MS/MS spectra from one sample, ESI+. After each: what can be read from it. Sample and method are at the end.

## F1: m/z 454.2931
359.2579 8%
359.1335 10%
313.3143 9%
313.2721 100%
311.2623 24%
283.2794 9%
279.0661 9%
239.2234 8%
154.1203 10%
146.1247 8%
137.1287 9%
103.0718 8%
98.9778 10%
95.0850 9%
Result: Fragments: 313.2721 C19H37O3+, 95.0850 C7H11+. Lipid: LPE 16:0 (C21H44NO7P, [M+H]+). Branching and the place of the chain on the backbone are not determined. It comes off at 6.6 min.

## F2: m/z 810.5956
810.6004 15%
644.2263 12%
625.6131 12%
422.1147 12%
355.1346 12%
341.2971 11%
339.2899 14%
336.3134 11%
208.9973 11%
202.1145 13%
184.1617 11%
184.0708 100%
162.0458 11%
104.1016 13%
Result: phosphatidylcholine; PC 38:4; C46H84NO8P; [M+H]+. It comes off at 6.8 min.

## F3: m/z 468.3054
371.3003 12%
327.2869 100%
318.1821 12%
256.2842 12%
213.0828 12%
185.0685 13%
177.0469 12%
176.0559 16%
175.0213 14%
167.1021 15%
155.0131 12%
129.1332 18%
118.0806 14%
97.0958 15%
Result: [M+H]+ of LPE 17:0, C22H46NO7P (rule-based lipid annotation). It comes off at 6.9 min.

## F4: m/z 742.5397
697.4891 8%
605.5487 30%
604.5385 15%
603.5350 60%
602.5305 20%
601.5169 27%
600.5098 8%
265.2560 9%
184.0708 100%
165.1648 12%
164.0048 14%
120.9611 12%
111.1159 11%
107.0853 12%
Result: Composition C41H77NO8P+; not identified further. Class: Glycerophospholipids. It comes off at 8.7 min.

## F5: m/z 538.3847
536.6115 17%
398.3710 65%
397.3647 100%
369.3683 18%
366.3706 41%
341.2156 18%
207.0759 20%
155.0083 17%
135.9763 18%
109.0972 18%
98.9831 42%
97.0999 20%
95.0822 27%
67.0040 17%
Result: LPE 22:0, C27H56NO7P, [M+H]+; lysophosphatidylethanolamine by its class-specific fragments. Branching and the place of the chain on the backbone are not determined. It comes off at 8.9 min.

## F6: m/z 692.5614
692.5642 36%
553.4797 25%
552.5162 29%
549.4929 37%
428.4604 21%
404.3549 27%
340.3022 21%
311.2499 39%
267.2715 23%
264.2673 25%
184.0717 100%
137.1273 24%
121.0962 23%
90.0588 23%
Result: [M+H]+ of PC O-30:0, C38H78NO7P (rule-based lipid annotation). It comes off at 9.5 min.

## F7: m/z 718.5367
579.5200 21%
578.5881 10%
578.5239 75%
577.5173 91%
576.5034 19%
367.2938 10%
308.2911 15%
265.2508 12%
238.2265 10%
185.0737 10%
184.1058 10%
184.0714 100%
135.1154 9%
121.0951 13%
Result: Fragment formulas: 578.5881 C38H76NO2+, 578.5239 C33H73NO4P+, 577.5173 C37H69O4+, 367.2938 C19H44O4P+, 308.2911 C20H38NO+, 265.2508 C18H33O+. Composition C39H77NO8P+; not identified further. Class: Glycerophospholipids. It comes off at 10.4 min.

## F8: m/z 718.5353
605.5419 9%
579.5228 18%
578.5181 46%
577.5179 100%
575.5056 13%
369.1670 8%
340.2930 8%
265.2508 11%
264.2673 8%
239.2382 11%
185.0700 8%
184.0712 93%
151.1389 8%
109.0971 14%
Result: Assigned ions: 577.5179 C37H69O4+, 575.5056 C37H67O4+, 265.2508 C18H33O+. Composition C39H77NO8P+; not identified further. Class: Glycerophospholipids. It comes off at 10.4 min.

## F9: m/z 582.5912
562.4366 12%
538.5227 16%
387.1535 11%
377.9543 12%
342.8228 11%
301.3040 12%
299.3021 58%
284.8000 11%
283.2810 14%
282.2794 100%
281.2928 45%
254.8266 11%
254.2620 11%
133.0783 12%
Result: Composition C36H76N3O2+; not identified further. Another ion of the same compound would help confirm this. It comes off at 10.7 min.

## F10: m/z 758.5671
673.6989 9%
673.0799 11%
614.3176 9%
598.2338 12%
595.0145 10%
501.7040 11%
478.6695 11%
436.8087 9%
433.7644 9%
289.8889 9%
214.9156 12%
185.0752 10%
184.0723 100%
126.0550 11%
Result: Level 3: PC 34:2 | C42H80NO8P | [M+H]+. It comes off at 13.6 min.

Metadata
Species named by the depositors: Homo sapiens
Acquired on: maXis
Preparation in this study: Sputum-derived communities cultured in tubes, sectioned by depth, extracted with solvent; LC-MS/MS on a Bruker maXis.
Sample: material: sputum culture section
Dataset: 3D WinCF Tubes
Tags: cystic fibrosis
